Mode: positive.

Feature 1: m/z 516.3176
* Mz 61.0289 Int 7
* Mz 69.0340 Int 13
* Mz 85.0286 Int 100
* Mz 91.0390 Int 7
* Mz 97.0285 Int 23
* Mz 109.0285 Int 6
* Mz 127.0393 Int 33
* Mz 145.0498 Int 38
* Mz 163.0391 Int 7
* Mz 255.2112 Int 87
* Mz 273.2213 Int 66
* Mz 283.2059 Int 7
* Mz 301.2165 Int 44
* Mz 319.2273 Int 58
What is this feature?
Main product ions: 319.2273 C20H31O3+, 273.2213 C19H29O+, 255.2112 C19H27+, 145.0498 C6H9O4+, 127.0393 C6H7O3+, 85.0286 C4H5O2+. Likely formula C26H42O9 ([M+NH4]+, ion C26H46NO9+). tR 7.4 min.

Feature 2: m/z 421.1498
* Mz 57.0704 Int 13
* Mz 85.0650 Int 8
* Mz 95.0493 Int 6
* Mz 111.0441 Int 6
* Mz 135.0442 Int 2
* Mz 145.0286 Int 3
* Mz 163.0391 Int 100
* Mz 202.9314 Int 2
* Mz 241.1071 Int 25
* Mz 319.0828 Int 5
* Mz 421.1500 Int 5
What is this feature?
Assigned ions: 241.1071 C12H17O5+, 163.0391 C9H7O3+. Composition C21H25O9+; not identified further. tR 6.5 min.

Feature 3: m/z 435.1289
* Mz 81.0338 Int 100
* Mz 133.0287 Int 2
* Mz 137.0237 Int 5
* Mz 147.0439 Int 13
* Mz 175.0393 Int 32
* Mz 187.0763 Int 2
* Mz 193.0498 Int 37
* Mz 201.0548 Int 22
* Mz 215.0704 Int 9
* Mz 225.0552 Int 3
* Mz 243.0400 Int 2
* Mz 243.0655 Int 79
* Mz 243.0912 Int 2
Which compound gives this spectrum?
Assigned ions: 243.0655 C14H11O4+, 193.0498 C10H9O4+, 81.0338 C5H5O+. Composition C21H23O10+; not identified further. tR 6.2 min.

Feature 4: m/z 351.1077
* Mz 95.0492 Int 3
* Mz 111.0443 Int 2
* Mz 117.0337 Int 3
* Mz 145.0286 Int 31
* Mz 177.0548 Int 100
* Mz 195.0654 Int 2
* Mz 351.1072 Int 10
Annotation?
Fragments: 177.0548 C10H9O3+, 145.0286 C9H5O2+. Composition C17H19O8+; not identified further. tR 5.7 min.

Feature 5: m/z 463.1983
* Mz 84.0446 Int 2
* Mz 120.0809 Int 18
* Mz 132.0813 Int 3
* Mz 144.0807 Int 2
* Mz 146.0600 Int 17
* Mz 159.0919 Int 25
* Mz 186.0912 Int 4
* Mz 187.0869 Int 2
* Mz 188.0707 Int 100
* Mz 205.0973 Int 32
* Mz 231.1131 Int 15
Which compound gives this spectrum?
Assigned ions: 205.0973 C11H13N2O2+, 188.0707 C11H10NO2+, 159.0919 C10H11N2+. Composition C25H27N4O5+; not identified further. tR 7.1 min.

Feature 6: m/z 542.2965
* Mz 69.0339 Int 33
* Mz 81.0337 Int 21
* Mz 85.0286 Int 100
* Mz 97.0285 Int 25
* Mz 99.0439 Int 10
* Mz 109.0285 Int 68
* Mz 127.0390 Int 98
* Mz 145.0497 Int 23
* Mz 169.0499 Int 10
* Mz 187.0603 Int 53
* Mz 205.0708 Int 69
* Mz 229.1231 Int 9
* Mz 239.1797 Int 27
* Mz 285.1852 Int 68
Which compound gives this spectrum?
Fragments: 127.0390 C6H7O3+, 85.0286 C4H5O2+. Likely formula C27H40O10 ([M+NH4]+, ion C27H44NO10+). tR 6.3 min.

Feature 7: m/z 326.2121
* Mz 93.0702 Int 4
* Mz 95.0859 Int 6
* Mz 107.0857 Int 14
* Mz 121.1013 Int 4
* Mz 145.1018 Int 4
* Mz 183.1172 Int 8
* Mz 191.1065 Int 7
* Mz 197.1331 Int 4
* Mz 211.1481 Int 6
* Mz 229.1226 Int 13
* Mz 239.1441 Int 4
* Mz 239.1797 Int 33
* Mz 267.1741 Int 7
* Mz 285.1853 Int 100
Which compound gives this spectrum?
Fragments: 285.1853 C19H25O2+, 267.1741 C19H23O+, 239.1797 C18H23+, 229.1226 C15H17O2+, 183.1172 C14H15+, 107.0857 C8H11+. Tentative composition C21H28NO2+. tR 5.2 min.

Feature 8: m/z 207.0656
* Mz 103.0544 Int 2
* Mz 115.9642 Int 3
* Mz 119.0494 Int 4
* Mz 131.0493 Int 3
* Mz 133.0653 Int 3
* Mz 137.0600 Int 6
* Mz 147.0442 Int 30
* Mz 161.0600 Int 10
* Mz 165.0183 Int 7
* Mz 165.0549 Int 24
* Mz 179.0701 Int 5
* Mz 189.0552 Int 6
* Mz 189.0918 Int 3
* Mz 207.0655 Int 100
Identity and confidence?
Fragment formulas: 189.0552 C11H9O3+, 165.0549 C9H9O3+, 165.0183 C8H5O4+, 161.0600 C10H9O2+, 147.0442 C9H7O2+, 137.0600 C8H9O2+. Composition C11H11O4+; not identified further. tR 5.3 min.

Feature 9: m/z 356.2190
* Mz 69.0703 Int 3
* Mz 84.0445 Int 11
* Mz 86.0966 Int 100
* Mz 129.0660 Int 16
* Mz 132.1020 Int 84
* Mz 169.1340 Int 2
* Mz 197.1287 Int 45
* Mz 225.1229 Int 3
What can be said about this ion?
Main product ions: 132.1020 C6H14NO2+, 86.0966 C5H12N+. Composition C17H30N3O5+; not identified further. tR 5.7 min.

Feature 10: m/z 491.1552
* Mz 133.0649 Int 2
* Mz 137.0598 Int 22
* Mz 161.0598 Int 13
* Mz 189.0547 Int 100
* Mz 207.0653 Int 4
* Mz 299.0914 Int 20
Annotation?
Fragment formulas: 299.0914 C17H15O5+, 189.0547 C11H9O3+, 161.0598 C10H9O2+, 137.0598 C8H9O2+. Tentative composition C24H27O11+. tR 6.0 min.

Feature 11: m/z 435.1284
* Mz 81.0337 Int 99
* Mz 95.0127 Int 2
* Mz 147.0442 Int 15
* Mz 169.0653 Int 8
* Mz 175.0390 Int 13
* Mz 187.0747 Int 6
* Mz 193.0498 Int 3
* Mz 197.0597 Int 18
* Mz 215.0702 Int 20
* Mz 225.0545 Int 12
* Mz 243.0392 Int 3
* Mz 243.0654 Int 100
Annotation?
Fragments: 243.0654 C14H11O4+, 81.0337 C5H5O+. Composition C21H23O10+; not identified further. tR 5.7 min.

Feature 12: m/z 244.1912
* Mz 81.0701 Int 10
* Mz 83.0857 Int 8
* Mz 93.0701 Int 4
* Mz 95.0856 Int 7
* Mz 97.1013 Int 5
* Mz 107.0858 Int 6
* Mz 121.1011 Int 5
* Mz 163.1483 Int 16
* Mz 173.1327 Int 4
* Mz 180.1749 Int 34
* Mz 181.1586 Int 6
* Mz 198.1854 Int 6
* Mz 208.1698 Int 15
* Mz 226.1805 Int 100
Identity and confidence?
Peaks explained: 226.1805 C13H24NO2+, 180.1749 C12H22N+, 163.1483 C12H19+. Likely formula C13H25NO3 ([M+H]+, ion C13H26NO3+). tR 8.0 min.
Candidates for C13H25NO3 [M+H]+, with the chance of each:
13-amino-13-oxotridecanoic acid, NC(=O)CCCCCCCCCCCC(=O)O (in silico), p=0.21
something else, p=0.79

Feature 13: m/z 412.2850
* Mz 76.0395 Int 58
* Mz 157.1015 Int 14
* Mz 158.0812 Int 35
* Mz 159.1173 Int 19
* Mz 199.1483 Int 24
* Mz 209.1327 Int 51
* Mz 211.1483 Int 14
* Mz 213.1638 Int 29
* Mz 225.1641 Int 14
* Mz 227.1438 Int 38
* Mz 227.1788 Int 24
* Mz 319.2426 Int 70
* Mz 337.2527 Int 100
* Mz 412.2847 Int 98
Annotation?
Peaks explained: 337.2527 C24H33O+, 319.2426 C24H31+, 76.0395 C2H6NO2+. Composition C26H38NO3+; not identified further. Possibly formed in the source. tR 8.5 min.

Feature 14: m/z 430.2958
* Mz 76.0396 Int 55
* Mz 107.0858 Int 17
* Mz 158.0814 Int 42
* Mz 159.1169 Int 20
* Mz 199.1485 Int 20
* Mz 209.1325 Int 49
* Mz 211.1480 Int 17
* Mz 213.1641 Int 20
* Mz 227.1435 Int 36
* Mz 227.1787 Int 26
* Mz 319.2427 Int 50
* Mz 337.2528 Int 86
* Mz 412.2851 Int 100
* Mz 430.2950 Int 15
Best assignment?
Fragments: 412.2851 C26H38NO3+, 337.2528 C24H33O+, 76.0396 C2H6NO2+. Composition C26H40NO4+; not identified further. Class: Steroids and steroid derivatives. tR 8.5 min.

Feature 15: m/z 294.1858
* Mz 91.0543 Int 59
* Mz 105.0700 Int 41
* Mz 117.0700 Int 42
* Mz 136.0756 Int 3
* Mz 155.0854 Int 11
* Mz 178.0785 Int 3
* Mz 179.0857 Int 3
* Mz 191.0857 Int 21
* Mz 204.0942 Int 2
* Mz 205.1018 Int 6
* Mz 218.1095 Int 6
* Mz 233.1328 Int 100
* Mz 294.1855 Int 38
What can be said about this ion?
Peaks explained: 233.1328 C18H17+, 91.0543 C7H7+. Composition C20H24NO+; not identified further. tR 7.2 min.

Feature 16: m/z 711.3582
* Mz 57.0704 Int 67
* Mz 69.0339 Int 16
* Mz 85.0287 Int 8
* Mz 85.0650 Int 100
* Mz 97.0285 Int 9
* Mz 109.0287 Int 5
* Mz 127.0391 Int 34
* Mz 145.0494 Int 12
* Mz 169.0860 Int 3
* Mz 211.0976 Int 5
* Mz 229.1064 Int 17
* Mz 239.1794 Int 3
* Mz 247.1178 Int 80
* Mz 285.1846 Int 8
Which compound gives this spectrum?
Composition C36H55O14+; not identified further. Class: Prenol lipids. tR 7.0 min.

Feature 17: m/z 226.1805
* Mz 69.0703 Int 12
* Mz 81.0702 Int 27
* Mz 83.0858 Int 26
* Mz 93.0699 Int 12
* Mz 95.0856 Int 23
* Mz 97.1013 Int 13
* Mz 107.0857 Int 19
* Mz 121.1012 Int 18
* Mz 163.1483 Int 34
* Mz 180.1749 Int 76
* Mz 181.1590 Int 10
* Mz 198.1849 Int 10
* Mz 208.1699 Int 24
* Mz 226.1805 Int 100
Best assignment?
Assigned ions: 180.1749 C12H22N+, 163.1483 C12H19+, 107.0857 C8H11+, 95.0856 C7H11+, 83.0858 C6H11+, 81.0702 C6H9+. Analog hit: FA 13:1;O2 | [M+H-H2O]+ | delta -0.9840 | +HN -O. That gives C13H24NO2+. The link is tentative. May be an in-source fragment of scan 12. tR 8.0 min.

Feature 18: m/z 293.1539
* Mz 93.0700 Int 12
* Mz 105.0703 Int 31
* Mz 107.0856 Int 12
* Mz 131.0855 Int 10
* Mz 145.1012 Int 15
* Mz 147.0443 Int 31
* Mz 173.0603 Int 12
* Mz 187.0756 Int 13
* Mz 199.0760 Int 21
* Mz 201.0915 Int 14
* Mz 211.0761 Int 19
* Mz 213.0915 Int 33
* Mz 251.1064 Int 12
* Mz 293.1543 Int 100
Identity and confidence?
Main product ions: 213.0915 C14H13O2+, 147.0443 C9H7O2+. Tentative composition C20H21O2+. tR 6.5 min.

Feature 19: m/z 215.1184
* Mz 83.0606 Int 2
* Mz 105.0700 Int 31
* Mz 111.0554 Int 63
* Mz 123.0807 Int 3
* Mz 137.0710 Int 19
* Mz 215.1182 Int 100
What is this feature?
Main product ions: 137.0710 C7H9N2O+, 123.0807 C8H11O+, 111.0554 C5H7N2O+, 105.0700 C8H9+. Composition C13H15N2O+; not identified further. tR 6.6 min.

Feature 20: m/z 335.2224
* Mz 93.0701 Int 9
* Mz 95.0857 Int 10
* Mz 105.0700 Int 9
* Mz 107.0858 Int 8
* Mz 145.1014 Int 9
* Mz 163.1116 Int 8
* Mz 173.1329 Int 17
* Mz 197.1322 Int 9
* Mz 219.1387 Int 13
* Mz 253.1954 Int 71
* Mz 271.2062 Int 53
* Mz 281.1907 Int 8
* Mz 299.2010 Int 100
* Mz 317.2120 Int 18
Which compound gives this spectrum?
Assigned ions: 299.2010 C20H27O2+, 271.2062 C19H27O+, 253.1954 C19H25+. Composition C20H31O4+; not identified further. tR 8.0 min.

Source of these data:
Listed for the study as a whole: 1206781|Paenibacillus alvei, 1406|Paenibacillus polymyxa, 1087481|Paenibacillus peoriae
Mass spectrometer: Q Exactive
Run details: time: 0 days; treatment: uninoculated control; method: C18 positive mode Q Exactive; extract: methanol-water 1:1; material: spent coffee grounds
Study: Paenibacillus in spent coffee grounds
